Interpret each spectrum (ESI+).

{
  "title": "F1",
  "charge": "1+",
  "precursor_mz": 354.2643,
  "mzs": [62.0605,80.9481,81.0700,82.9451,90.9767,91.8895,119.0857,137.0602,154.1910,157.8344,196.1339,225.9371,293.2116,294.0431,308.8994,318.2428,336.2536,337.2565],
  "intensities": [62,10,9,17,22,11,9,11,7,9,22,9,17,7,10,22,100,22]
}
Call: Composition C20H36NO4+; not identified further. Eluted at 4.5 min.
Peak assignments: 62.0605: C2H8NO+; 81.0700: C6H9+; 119.0857: C9H11+; 137.0602: C8H9O2+; 196.1339: C11H18NO2+; 293.2116: C18H29O3+ (loss of C2H7NO); 318.2428: C20H32NO2+ (loss of 2 H2O); 336.2536: C20H34NO3+ (loss of H2O)

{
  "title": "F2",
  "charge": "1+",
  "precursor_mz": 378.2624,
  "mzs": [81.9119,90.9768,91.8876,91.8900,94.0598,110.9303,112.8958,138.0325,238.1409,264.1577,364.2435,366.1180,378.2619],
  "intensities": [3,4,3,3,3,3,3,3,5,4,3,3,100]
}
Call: Unknown. Eluted at 4.2 min.

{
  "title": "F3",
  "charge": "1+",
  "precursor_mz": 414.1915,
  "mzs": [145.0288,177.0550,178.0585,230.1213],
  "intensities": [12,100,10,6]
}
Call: Composition C23H28NO6+; not identified further. Eluted at 3.9 min.
Peak assignments: 145.0288: C9H5O2+; 177.0550: C10H9O3+

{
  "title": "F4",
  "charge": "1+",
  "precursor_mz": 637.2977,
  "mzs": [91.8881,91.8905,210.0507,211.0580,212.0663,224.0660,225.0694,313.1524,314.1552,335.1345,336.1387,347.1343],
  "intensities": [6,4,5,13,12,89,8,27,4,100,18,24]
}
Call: Not annotated. Eluted at 4.5 min.

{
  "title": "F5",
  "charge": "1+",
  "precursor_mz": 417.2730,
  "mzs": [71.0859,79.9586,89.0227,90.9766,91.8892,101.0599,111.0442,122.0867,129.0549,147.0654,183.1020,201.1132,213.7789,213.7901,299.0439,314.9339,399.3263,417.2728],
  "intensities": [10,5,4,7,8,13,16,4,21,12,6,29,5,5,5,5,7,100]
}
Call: Composition C22H38N2NaO4+; not identified further. This ion alone may not settle the call. Eluted at 3.8 min.
Peak assignments: 71.0859: C5H11+; 89.0227: C3H5O3+; 101.0599: C5H9O2+; 111.0442: C6H7O2+; 129.0549: C6H9O3+; 147.0654: C6H11O4+; 183.1020: C10H15O3+; 201.1132: C10H17O4+; 417.2728: precursor

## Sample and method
Source: Homo sapiens
Mass spectrometer: Q Exactive
Preparation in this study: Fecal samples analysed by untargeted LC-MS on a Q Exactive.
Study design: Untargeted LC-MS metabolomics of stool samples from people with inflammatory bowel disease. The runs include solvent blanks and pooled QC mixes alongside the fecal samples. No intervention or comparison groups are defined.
Clinical group: inflammatory bowel disease
Material: feces
Project: IBD Stool Samples Metabolomics
Tags: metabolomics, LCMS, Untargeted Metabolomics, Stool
